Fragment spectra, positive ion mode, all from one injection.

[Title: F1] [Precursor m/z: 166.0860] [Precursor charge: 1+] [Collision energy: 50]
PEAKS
[120.081, 100] (C8H10N+); [103.054, 13] (C8H7+); [93.070, 4] (C7H9+); [107.049, 3] (C7H7O+)
[79.054, 2] (C6H7+)
Annotation: [M+H]+, C9H11NO2, O=C(O)C(N)Cc1ccccc1, Phenylalanine [level 2]. Belongs to Organic acids and derivatives / Carboxylic acids and derivatives. It comes off at 12.0 min.

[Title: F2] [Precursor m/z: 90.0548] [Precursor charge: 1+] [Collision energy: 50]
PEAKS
[44.049, 100] (C2H6N+); [90.055, 4] (C3H8NO2+ (precursor)); [72.026, 4]; [56.988, 4]
Annotation: The ion is C3H8NO2+. Estimated probability 1.00. It comes off at 12.0 min.
Structure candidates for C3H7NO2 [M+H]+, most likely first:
  Alanine, CC(N)C(=O)O 7%
  beta-Alanine, NCCC(=O)O 4%
  Sarcosine, CNCC(=O)O 4%
  not listed 85%

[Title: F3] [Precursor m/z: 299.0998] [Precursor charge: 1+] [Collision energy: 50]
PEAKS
[86.096, 100] (C5H12N+); [69.070, 12] (C5H9+); [116.034, 9] (C4H6NO3+); [70.029, 7] (C3H4NO+)
[88.039, 4] (C3H6NO2+); [201.124, 4]
Annotation: Likely formula C9H19N2O7P ([M+H]+, ion C9H20N2O7P+). Estimated probability 0.99. It comes off at 12.0 min.
Structure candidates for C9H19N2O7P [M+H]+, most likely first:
  CCC(C)C(N)C(=O)NC(COP(=O)(O)O)C(=O)O (in silico) 19%
  CC(C)CC(N)C(=O)NC(COP(=O)(O)O)C(=O)O (in silico) 4%
  not listed 77%

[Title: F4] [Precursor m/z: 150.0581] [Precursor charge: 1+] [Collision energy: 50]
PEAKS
[56.049, 100] (C3H6N+); [61.011, 80] (C2H5S+); [104.053, 35] (C4H10NS+); [133.032, 26] (C5H9O2S+)
[102.055, 12] (C4H8NO2+); [74.024, 10] (C2H4NO2+); [87.026, 8] (C4H7S+); [137.830, 6]
[40.930, 6]
Annotation: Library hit: Methionine; C5H11NO2S; [M+H]+; CSCCC(N)C(=O)O. Belongs to Carboxylic acids and derivatives. It comes off at 12.0 min.

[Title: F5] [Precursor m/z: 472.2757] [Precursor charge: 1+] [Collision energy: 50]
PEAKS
[70.065, 100] (C4H8N+); [245.113, 38] (C10H17N2O5+); [84.081, 38] (C5H10N+); [129.102, 27] (C6H13N2O+)
[72.081, 5] (C4H10N+); [138.128, 2]; [101.108, 2]; [94.987, 2]
[111.092, 2]
Annotation: The ion is C21H38N5O7+. Estimated probability 1.00. It comes off at 12.0 min.

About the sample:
Sample origin: Escherichia coli
Mass spectrometer: Thermo Orbitrap Exploris 240
This injection: material: culture supernatant; treatment: untreated growth control; strain: clinical isolate; time: 2 h; sample source: E coli bacteria medium supernatant; timepoint: 2h
Study: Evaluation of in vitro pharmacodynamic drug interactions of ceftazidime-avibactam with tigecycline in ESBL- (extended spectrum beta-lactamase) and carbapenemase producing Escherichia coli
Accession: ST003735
